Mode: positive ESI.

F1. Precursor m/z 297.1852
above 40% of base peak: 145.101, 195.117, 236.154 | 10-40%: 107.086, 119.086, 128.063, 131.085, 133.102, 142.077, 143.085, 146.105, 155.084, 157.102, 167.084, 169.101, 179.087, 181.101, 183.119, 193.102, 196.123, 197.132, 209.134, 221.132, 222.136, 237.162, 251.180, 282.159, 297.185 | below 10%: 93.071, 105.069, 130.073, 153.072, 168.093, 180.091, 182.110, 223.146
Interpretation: Composition C20H25O2+; not identified further. Elutes at 2.3 min.
Assigned peaks: 297.185 C20H25O2+ (precursor); 251.180 C19H23+ (loss of CH2O2); 237.162 C18H21+ (loss of C2H4O2); 221.132 C17H17+ (loss of C3H8O2); 209.134 C16H17+ (loss of C4H8O2); 197.132 C15H17+; 195.117 C15H15+; 193.102 C15H13+; 183.119 C14H15+; 181.101 C14H13+; 179.087 C14H11+; 169.101 C13H13+; 167.084 C13H11+; 157.102 C12H13+; 155.084 C12H11+; 145.101 C11H13+; 143.085 C11H11+; 133.102 C10H13+; 131.085 C10H11+; 119.086 C9H11+; 107.086 C8H11+; 105.069 C8H9+; 93.071 C7H9+

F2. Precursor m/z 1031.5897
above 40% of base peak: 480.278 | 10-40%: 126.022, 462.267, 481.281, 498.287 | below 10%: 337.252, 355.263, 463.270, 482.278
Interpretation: Composition C52H91N2O14S2+; not identified further. Elutes at 2.1 min.
Assigned peaks: 126.022 C2H8NO3S+

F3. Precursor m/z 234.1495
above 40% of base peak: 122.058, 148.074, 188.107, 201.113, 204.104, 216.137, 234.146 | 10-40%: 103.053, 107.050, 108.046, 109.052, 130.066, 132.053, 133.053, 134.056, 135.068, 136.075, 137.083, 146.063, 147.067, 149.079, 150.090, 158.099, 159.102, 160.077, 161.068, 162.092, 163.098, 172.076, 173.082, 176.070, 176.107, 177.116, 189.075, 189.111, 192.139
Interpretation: Composition C14H20NO2+; not identified further. Elutes at 2.0 min.
Assigned peaks: 234.146 C14H20NO2+ (precursor); 216.137 C14H18NO+ (loss of H2O); 192.139 C12H18NO+ (loss of C2H2O); 188.107 C12H14NO+ (loss of C2H6O); 176.107 C11H14NO+ (loss of C3H6O); 176.070 C10H10NO2+ (loss of C4H10); 172.076 C11H10NO+ (loss of C3H10O); 162.092 C10H12NO+ (loss of C4H8O); 160.077 C10H10NO+ (loss of C4H10O); 150.090 C9H12NO+ (loss of C5H8O); 148.074 C9H10NO+ (loss of C5H10O); 136.075 C8H10NO+ (loss of C6H10O); 130.066 C9H8N+; 108.046 C6H6NO+; 107.050 C7H7O+; 103.053 C8H7+

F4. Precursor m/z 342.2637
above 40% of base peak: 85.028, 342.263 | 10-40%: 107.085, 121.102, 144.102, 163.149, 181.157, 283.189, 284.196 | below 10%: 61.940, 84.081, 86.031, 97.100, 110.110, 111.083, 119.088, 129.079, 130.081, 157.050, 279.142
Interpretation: CAR 12:1, C19H35NO4, [M+H]+; acylcarnitine by its class-specific fragments. Elutes at 2.6 min.
Assigned peaks: 342.263 C19H36NO4+ (precursor); 283.189 C16H27O4+ (loss of C3H9N); 181.157 C12H21O+; 163.149 C12H19+; 157.050 C7H9O4+; 144.102 C7H14NO2+; 121.102 C9H13+; 107.085 C8H11+; 97.100 C7H13+; 85.028 C4H5O2+; 84.081 C5H10N+

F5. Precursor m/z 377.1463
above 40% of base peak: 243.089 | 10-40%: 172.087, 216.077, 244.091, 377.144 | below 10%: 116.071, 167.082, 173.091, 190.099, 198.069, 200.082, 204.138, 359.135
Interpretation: Formula C17H20N4O6, ion [M+H]+. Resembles Riboflavin (Cc1cc2nc3c(=O)[nH]c(=O)nc-3n(CC(O)C(O)C(O)CO)c2cc1C) but not peak for peak; possibly an isomer. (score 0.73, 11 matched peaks). Elutes at 1.9 min.
Assigned peaks: 377.144 C17H21N4O6+ (precursor); 216.077 C11H10N3O2+; 200.082 C11H10N3O+; 172.087 C10H10N3+

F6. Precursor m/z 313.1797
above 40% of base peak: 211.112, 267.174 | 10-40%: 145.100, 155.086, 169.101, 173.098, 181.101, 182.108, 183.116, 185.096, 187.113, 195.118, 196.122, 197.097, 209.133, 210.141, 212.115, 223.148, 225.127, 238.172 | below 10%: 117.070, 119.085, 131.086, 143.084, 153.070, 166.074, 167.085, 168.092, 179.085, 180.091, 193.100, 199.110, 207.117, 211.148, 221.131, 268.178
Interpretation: Ion C20H25O3+, likely [M+H]+ of C20H24O3; structure open. Elutes at 2.3 min.
Assigned peaks: 267.174 C19H23O+ (loss of CH2O2); 225.127 C16H17O+ (loss of C4H8O2); 223.148 C17H19+ (loss of C3H6O3); 221.131 C17H17+ (loss of C3H8O3); 211.148 C16H19+; 211.112 C15H15O+; 209.133 C16H17+; 207.117 C16H15+; 199.110 C14H15O+; 197.097 C14H13O+; 195.118 C15H15+; 193.100 C15H13+; 187.113 C13H15O+; 185.096 C13H13O+; 183.116 C14H15+; 181.101 C14H13+; 179.085 C14H11+; 173.098 C12H13O+; 169.101 C13H13+; 167.085 C13H11+; 155.086 C12H11+; 153.070 C12H9+; 131.086 C10H11+; 119.085 C9H11+; 117.070 C9H9+
Candidates for C20H24O3 [M+H]+, with the chance of each: CCc1c(C)ccc2c1C(=O)CC1C3(C)CCCC21COC3=O 26%; C=C(C)c1ccc2c(c1)C(=O)CC1C(C)(C(=O)O)CCCC21C (in silico) 8%; CCc1c(C)ccc2c1C(=O)CC1C3(C)CCCC21OCC3=O 4%; something else 62%

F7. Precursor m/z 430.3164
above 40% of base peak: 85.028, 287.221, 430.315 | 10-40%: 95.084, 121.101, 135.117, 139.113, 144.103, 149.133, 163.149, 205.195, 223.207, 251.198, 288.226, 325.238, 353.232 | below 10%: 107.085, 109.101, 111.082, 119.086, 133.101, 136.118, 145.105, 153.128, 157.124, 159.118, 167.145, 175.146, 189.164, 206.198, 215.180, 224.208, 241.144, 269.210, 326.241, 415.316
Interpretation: acylcarnitine; CAR 16:1;O2; C23H43NO6; [M+H]+. Elutes at 2.6 min.
Assigned peaks: 430.315 C23H44NO6+ (precursor); 353.232 C20H33O5+ (loss of C3H11NO); 325.238 C19H33O4+; 287.221 C16H31O4+; 269.210 C16H29O3+; 251.198 C16H27O2+; 241.144 C13H21O4+; 223.207 C15H27O+; 215.180 C16H23+; 205.195 C15H25+; 189.164 C14H21+; 163.149 C12H19+; 159.118 C12H15+; 157.124 C9H17O2+; 153.128 C10H17O+; 149.133 C11H17+; 144.103 C7H14NO2+; 139.113 C9H15O+; 135.117 C10H15+; 133.101 C10H13+; 121.101 C9H13+; 119.086 C9H11+; 111.082 C7H11O+; 109.101 C8H13+; 107.085 C8H11+; 95.084 C7H11+; 85.028 C4H5O2+

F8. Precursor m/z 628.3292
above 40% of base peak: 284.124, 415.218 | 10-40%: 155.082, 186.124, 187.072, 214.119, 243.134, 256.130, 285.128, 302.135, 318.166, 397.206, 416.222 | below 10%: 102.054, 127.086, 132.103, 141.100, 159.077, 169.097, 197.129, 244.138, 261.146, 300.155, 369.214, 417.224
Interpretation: Ion C27H46N7O10+, likely [M+H]+ of C27H45N7O10; structure open. Elutes at 1.9 min.
Assigned peaks: 214.119 C9H16N3O3+; 197.129 C10H17N2O2+; 186.124 C8H16N3O2+; 169.097 C8H13N2O2+; 159.077 C6H11N2O3+; 155.082 C7H11N2O2+; 132.103 C6H14NO2+; 127.086 C6H11N2O+; 102.054 C4H8NO2+
Candidates for C27H45N7O10 [M+H]+, with the chance of each: CCC(C)C(NC(=O)C(CCC(=O)O)NC(=O)CNC(=O)C1CCCN1C(=O)C(NC(=O)C(N)CC(N)=O)C(C)C)C(=O)O (in silico) 8%; CC(C)CC(NC(=O)C(CCC(=O)O)NC(=O)CNC(=O)C1CCCN1C(=O)C(NC(=O)C(N)CC(N)=O)C(C)C)C(=O)O (in silico) 3%; something else 89%

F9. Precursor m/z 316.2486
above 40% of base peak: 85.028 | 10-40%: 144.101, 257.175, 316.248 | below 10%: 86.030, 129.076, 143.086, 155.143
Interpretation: CAR 10:0, C17H33NO4, [M+H]+; acylcarnitine by its class-specific fragments. Elutes at 2.5 min.
Assigned peaks: 316.248 C17H34NO4+ (precursor); 257.175 C14H25O4+ (loss of C3H9N); 155.143 C10H19O+; 144.101 C7H14NO2+; 143.086 C11H11+; 85.028 C4H5O2+

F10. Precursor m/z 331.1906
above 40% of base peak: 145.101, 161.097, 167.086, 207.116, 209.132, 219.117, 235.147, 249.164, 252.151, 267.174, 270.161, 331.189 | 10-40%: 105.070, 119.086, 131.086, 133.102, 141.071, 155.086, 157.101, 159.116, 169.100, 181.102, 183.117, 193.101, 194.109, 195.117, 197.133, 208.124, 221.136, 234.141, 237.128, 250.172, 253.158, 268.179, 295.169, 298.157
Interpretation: Composition C20H27O4+; not identified further. Elutes at 2.0 min.
Assigned peaks: 331.189 C20H27O4+ (precursor); 295.169 C20H23O2+ (loss of 2 H2O); 267.174 C19H23O+ (loss of CH2O2 + H2O); 253.158 C18H21O+ (loss of C2H6O3); 249.164 C19H21+ (loss of CH6O4); 237.128 C17H17O+ (loss of C3H10O3); 235.147 C18H19+ (loss of C2H8O4); 219.117 C17H15+; 209.132 C16H17+; 197.133 C15H17+; 195.117 C15H15+; 183.117 C14H15+; 181.102 C14H13+; 169.100 C13H13+; 167.086 C13H11+; 161.097 C11H13O+; 159.116 C12H15+; 157.101 C12H13+; 155.086 C12H11+; 145.101 C11H13+; 141.071 C11H9+; 133.102 C10H13+; 131.086 C10H11+; 119.086 C9H11+; 105.070 C8H9+

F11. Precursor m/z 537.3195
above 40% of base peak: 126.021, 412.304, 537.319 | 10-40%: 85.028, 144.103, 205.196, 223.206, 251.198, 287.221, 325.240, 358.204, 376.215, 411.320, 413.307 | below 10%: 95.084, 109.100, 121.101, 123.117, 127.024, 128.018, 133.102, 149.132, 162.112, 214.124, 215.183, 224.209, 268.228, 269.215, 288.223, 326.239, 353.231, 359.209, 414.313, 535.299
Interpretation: Ion C25H49N2O8S+, likely [M+H]+ of C25H48N2O8S; structure open. Class: Fatty Acyls. Elutes at 2.3 min.
Assigned peaks: 537.319 C25H49N2O8S+ (precursor); 412.304 C23H42NO5+; 411.320 C23H43N2O4+; 376.215 C18H34NO5S+; 358.204 C18H32NO4S+; 287.221 C16H31O4+; 268.228 C16H30NO2+; 251.198 C11H27N2O4+; 223.206 C15H27O+; 215.183 C13H27S+; 205.196 C15H25+; 162.112 C7H16NO3+; 149.132 C11H17+; 144.103 C7H14NO2+; 133.102 C10H13+; 126.021 C2H8NO3S+; 123.117 C9H15+; 121.101 C9H13+; 109.100 C8H13+; 85.028 C4H5O2+
Candidates for C25H48N2O8S [M+H]+, with the chance of each: C[N+](C)(C)CC(CC(=O)[O-])OC(=O)CCCCCCCCCCCCCCC(=O)NCCS(=O)(=O)O (in silico) 22%; something else 78%

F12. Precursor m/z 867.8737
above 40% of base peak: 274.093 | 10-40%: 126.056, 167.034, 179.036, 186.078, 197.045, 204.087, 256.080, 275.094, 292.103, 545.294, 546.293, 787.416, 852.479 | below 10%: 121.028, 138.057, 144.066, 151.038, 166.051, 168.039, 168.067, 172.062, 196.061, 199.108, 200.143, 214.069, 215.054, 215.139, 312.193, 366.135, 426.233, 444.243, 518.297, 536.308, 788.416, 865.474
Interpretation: Not annotated. Elutes at 1.9 min.

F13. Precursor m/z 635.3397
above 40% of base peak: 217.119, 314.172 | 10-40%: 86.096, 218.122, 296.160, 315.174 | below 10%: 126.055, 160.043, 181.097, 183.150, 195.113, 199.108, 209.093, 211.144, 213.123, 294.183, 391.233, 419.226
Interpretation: Ion C30H47N6O9+, likely [M+H]+ of C30H46N6O9; structure open. Class: Polypeptides. Elutes at 1.9 min.
Assigned peaks: 314.172 C14H24N3O5+; 213.123 C10H17N2O3+; 211.144 C11H19N2O2+; 209.093 C10H13N2O3+; 199.108 C9H15N2O3+; 195.113 C10H15N2O2+; 183.150 C10H19N2O+; 181.097 C9H13N2O2+; 126.055 C6H8NO2+; 86.096 C5H12N+
Candidates for C30H46N6O9 [M+H]+, with the chance of each: CC(C)CC(NC(=O)C1CCCN1C(=O)C1CCC(=O)N1)C(=O)N1CCCC1C(=O)N1CCCC1C(=O)NC(C(=O)O)C(C)O (in silico) 13%; CCC(C)C(NC(=O)C1CCCN1C(=O)C1CCC(=O)N1)C(=O)N1CCCC1C(=O)N1CCCC1C(=O)NC(C(=O)O)C(C)O (in silico) 3%; something else 84%

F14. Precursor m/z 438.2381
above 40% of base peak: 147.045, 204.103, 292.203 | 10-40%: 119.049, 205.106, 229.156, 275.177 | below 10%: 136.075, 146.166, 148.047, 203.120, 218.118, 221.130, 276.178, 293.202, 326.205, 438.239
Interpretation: [M+H]+ of C25H31N3O4. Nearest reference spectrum Dicoumaroyl Spermidine, C(=Cc1ccc(O)cc1)C(=O)NCCCNCCCCNC(=O)C=Cc1ccc(O)cc1; the fit is partial, so an isomer is as likely. Class: Benzenoids > Benzene and substituted derivatives. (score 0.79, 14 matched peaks). Elutes at 2.0 min.
Assigned peaks: 438.239 C25H32N3O4+ (precursor); 293.202 C20H25N2+; 292.203 C16H26N3O2+; 275.177 C16H23N2O2+; 221.130 C12H17N2O2+; 204.103 C12H14NO2+; 203.120 C12H15N2O+; 147.045 C9H7O2+; 146.166 C7H20N3+; 119.049 C8H7O+

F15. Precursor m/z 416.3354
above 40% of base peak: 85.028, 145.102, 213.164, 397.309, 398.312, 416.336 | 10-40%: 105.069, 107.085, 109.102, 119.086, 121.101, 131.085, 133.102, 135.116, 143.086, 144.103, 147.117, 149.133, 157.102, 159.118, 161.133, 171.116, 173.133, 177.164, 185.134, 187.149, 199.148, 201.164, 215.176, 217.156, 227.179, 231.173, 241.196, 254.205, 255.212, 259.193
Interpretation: Fragments are those of a acylcarnitine. Mass fits CAR 16:0;O, C23H45NO5, as [M+H]+. Elutes at 2.7 min.
Assigned peaks: 416.336 C23H46NO5+ (precursor); 227.179 C17H23+; 213.164 C16H21+; 201.164 C15H21+; 199.148 C15H19+; 187.149 C14H19+; 185.134 C14H17+; 177.164 C13H21+; 173.133 C13H17+; 171.116 C13H15+; 161.133 C12H17+; 159.118 C12H15+; 157.102 C12H13+; 149.133 C11H17+; 147.117 C11H15+; 145.102 C11H13+; 144.103 C7H14NO2+; 143.086 C11H11+; 135.116 C10H15+; 133.102 C10H13+; 131.085 C10H11+; 121.101 C9H13+; 119.086 C9H11+; 109.102 C8H13+; 107.085 C8H11+; 105.069 C8H9+; 85.028 C4H5O2+

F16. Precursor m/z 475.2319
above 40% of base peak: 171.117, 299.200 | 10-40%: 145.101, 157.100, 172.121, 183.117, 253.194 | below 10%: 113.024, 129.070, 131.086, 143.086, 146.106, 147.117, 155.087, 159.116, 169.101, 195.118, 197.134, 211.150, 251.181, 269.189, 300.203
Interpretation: Ion C26H35O8+, likely [M+H]+ of C26H34O8; structure open. Elutes at 2.4 min.
Assigned peaks: 299.200 C20H27O2+; 269.189 C19H25O+; 253.194 C19H25+; 251.181 C19H23+; 211.150 C16H19+; 197.134 C15H17+; 195.118 C15H15+; 183.117 C14H15+; 171.117 C13H15+; 169.101 C13H13+; 159.116 C12H15+; 157.100 C12H13+; 155.087 C12H11+; 147.117 C11H15+; 145.101 C11H13+; 143.086 C11H11+; 131.086 C10H11+; 129.070 C10H9+; 113.024 C5H5O3+

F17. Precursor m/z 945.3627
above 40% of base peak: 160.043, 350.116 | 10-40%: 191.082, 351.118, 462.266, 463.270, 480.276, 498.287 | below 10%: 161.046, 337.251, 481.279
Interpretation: Unassigned. Elutes at 2.1 min.

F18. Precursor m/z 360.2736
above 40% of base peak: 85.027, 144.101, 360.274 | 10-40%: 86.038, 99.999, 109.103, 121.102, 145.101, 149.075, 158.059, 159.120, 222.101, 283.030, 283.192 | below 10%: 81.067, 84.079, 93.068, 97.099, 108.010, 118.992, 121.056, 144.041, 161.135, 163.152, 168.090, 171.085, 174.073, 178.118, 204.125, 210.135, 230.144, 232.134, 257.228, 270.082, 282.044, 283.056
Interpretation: CAR 12:0;O, C19H37NO5, [M+H]+; acylcarnitine by its class-specific fragments. Elutes at 2.5 min.
Assigned peaks: 360.274 C19H38NO5+ (precursor); 283.192 C16H27O4+ (loss of C3H11NO); 210.135 C8H20NO5+; 204.125 C9H18NO4+; 145.101 C11H13+; 144.101 C7H14NO2+; 121.102 C9H13+; 109.103 C8H13+; 85.027 C4H5O2+

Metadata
Organism: Mus musculus
Acquired on: impact
Study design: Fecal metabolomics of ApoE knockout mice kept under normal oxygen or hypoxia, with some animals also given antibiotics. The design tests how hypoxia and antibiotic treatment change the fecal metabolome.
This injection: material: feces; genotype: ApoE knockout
Title: ApoE-Knockout Mice Hypoxia Antibiotics
